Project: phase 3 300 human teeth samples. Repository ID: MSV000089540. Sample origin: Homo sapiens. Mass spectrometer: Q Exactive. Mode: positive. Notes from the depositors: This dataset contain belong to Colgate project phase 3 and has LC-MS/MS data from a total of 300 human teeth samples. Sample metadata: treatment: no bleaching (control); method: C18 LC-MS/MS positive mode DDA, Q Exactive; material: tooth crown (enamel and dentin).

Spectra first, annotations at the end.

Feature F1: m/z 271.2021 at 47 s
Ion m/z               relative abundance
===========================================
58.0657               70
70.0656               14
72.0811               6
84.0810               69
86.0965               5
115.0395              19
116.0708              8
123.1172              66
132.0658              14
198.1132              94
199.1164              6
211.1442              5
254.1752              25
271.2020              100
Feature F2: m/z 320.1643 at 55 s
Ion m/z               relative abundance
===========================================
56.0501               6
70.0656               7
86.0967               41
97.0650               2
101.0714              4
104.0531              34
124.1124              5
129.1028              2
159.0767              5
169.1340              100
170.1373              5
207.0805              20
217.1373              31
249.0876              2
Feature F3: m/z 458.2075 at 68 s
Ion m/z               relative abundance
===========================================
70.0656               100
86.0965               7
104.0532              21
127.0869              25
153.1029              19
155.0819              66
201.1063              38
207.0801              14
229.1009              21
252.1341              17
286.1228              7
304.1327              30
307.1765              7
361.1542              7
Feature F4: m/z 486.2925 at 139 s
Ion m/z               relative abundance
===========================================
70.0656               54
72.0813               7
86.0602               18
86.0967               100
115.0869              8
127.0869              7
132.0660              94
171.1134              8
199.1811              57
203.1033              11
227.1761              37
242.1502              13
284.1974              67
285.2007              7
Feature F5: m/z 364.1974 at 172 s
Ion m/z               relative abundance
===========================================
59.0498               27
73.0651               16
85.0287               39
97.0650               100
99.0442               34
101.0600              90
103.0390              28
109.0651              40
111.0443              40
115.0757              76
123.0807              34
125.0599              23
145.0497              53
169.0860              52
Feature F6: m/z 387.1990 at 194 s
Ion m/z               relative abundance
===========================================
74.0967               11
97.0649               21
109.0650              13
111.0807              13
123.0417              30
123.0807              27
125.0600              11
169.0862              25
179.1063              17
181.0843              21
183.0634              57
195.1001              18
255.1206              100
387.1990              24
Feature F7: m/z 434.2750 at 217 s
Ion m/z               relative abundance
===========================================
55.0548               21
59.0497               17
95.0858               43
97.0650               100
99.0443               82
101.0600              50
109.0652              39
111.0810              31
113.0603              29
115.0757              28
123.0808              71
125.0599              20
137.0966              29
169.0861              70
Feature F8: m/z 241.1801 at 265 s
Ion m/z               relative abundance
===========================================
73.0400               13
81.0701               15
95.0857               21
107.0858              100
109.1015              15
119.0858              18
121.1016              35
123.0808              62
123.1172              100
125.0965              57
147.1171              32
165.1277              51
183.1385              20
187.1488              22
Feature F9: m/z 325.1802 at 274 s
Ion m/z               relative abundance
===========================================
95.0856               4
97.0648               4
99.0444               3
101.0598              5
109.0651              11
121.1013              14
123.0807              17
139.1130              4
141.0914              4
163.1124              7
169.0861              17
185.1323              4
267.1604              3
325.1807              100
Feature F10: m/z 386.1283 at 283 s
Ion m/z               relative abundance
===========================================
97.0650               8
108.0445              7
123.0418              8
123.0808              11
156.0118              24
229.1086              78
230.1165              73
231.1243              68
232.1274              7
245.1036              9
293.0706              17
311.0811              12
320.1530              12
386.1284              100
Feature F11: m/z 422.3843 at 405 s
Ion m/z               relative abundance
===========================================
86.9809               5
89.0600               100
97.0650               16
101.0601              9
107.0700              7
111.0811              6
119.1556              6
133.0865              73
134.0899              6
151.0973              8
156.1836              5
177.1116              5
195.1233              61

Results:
F1 (271.2021): Ion C14H27N2O3+, likely [M+H]+ of C14H26N2O3; structure open.
Chance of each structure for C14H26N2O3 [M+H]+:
COC(=O)CCC(=O)NC1CC(C)(C)NC(C)(C)C1, p=0.19
CC1(C)CC(NC(=O)CCCC(=O)O)CC(C)(C)N1, p=0.13
not listed, p=0.68
Peak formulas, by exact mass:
m/z 58.0657 C3H8N+
m/z 70.0656 C4H8N+
m/z 72.0811 C4H10N+
m/z 84.0810 C5H10N+
m/z 86.0965 C5H12N+
m/z 115.0395 C5H7O3+
m/z 116.0708 C5H10NO2+
m/z 123.1172 C9H15+
m/z 132.0658 C5H10NO3+
m/z 198.1132 C10H16NO3+
m/z 211.1442 C11H19N2O2+
m/z 254.1752 C14H24NO3+
m/z 271.2020 precursor
F2 (320.1643): Ion C13H26N3O4S+, likely [M+H]+ of C13H25N3O4S; structure open. Class: Carboxylic acids and derivatives.
Peak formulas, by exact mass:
m/z 56.0501 C3H6N+
m/z 70.0656 C4H8N+
m/z 86.0967 C5H12N+
m/z 101.0714 C4H9N2O+
m/z 104.0531 C4H10NS+
m/z 124.1124 C8H14N+
m/z 159.0767 C6H11N2O3+
m/z 169.1340 C9H17N2O+
m/z 207.0805 C7H15N2O3S+
m/z 217.1373 C10H21N2OS+
F3 (458.2075): Ion C19H32N5O6S+, likely [M+H]+ of C19H31N5O6S; structure open.
Chance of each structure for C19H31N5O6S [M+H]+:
CSCCC(NC(=O)C1CCCN1C(=O)CNC(=O)C1CCCN1)C(=O)NCC(=O)O (in silico), p=0.09
CSCCC(NC(=O)C1CCCN1C(=O)C1CCCN1C(=O)CN)C(=O)NCC(=O)O (in silico), p=0.04
not listed, p=0.87
Peak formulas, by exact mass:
m/z 70.0656 C4H8N+
m/z 86.0965 C5H12N+
m/z 104.0532 C4H10NS+
m/z 127.0869 C6H11N2O+
m/z 153.1029 C8H13N2O+
m/z 155.0819 C7H11N2O2+
m/z 201.1063 C9H17N2OS+
m/z 252.1341 C12H18N3O3+
m/z 286.1228 C12H20N3O3S+
m/z 304.1327 C12H22N3O4S+
m/z 307.1765 C15H23N4O3+
m/z 361.1542 C14H25N4O5S+
F4 (486.2925): Ion C22H40N5O7+, likely [M+H]+ of C22H39N5O7; structure open.
Peak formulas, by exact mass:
m/z 70.0656 C4H8N+
m/z 72.0813 C4H10N+
m/z 86.0602 C4H8NO+
m/z 86.0967 C5H12N+
m/z 115.0869 C5H11N2O+
m/z 127.0869 C6H11N2O+
m/z 132.0660 C5H10NO3+
m/z 171.1134 C8H15N2O2+
m/z 199.1811 C11H23N2O+
m/z 203.1033 C8H15N2O4+
m/z 227.1761 C12H23N2O2+
m/z 242.1502 C11H20N3O3+
m/z 284.1974 C14H26N3O3+
F5 (364.1974): The ion is C16H30NO8+. Another ion of the same compound would help confirm this.
Peak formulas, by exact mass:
m/z 59.0498 C3H7O+
m/z 73.0651 C4H9O+
m/z 85.0287 C4H5O2+
m/z 97.0650 C6H9O+
m/z 99.0442 C5H7O2+
m/z 101.0600 C5H9O2+
m/z 103.0390 C4H7O3+
m/z 109.0651 C7H9O+
m/z 111.0443 C6H7O2+
m/z 115.0757 C6H11O2+
m/z 125.0599 C7H9O2+
m/z 145.0497 C6H9O4+
m/z 169.0860 C9H13O3+
F6 (387.1990): Ion C17H32NaO8+, likely [M+Na]+ of C17H32O8; structure open.
Peak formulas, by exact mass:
m/z 97.0649 C6H9O+
m/z 109.0650 C7H9O+
m/z 111.0807 C7H11O+
m/z 123.0417 C5H8NaO2+
m/z 125.0600 C7H9O2+
m/z 169.0862 C9H13O3+
m/z 179.1063 C11H15O2+
m/z 181.0843 C8H14NaO3+
m/z 183.0634 C7H12NaO4+
m/z 195.1001 C9H16NaO3+
m/z 255.1206 C11H20NaO5+
m/z 387.1990 precursor
F7 (434.2750): Tentative composition C21H40NO8+.
Peak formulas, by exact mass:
m/z 55.0548 C4H7+
m/z 59.0497 C3H7O+
m/z 95.0858 C7H11+
m/z 97.0650 C6H9O+
m/z 99.0443 C5H7O2+
m/z 101.0600 C5H9O2+
m/z 109.0652 C7H9O+
m/z 111.0810 C7H11O+
m/z 113.0603 C6H9O2+
m/z 115.0757 C6H11O2+
m/z 125.0599 C7H9O2+
m/z 137.0966 C9H13O+
m/z 169.0861 C9H13O3+
F8 (241.1801): Ion C14H25O3+, likely [M+H]+ of C14H24O3; structure open.
Peak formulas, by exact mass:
m/z 81.0701 C6H9+
m/z 95.0857 C7H11+
m/z 107.0858 C8H11+
m/z 109.1015 C8H13+
m/z 119.0858 C9H11+
m/z 121.1016 C9H13+
m/z 123.1172 C9H15+
m/z 125.0965 C8H13O+
m/z 147.1171 C11H15+
m/z 165.1277 C11H17O+
m/z 183.1385 C11H19O2+
m/z 187.1488 C14H19+
F9 (325.1802): The ion is C21H25O3+.
Peak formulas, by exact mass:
m/z 95.0856 C7H11+
m/z 97.0648 C6H9O+
m/z 99.0444 C5H7O2+
m/z 101.0598 C5H9O2+
m/z 109.0651 C7H9O+
m/z 121.1013 C9H13+
m/z 139.1130 C9H15O+
m/z 141.0914 C8H13O2+
m/z 163.1124 C11H15O+
m/z 169.0861 C9H13O3+
m/z 185.1323 C14H17+
m/z 325.1807 precursor
F10 (386.1283): Ion C18H20N5O3S+, likely [M+H]+ of C18H19N5O3S; structure open.
Chance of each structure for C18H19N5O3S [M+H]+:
Nc1ccc(S(=O)(=O)Nc2nc3ccccc3nc2N2CCOCC2)cc1, p=0.11
not listed, p=0.89
Peak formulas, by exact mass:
m/z 97.0650 C6H9O+
m/z 108.0445 C6H6NO+
m/z 156.0118 C6H6NO2S+
m/z 229.1086 C12H13N4O+
m/z 230.1165 C12H14N4O+•
m/z 231.1243 C12H15N4O+
m/z 245.1036 C12H13N4O2+
m/z 293.0706 C12H13N4O3S+
m/z 320.1530 C18H18N5O+
m/z 386.1284 precursor
F11 (422.3843): Ion C23H52NO5+, likely [M+NH4]+ of C23H48O5; structure open.
Chance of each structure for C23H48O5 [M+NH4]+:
2-[2-[2-(2-pentadecoxyethoxy)ethoxy]ethoxy]ethanol, CCCCCCCCCCCCCCCOCCOCCOCCOCCO, p=0.48
not listed, p=0.52
Peak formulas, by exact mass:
m/z 97.0650 C6H9O+
m/z 101.0601 C5H9O2+
m/z 107.0700 C4H11O3+
m/z 111.0811 C7H11O+
m/z 151.0973 C6H15O4+
m/z 195.1233 C8H19O5+
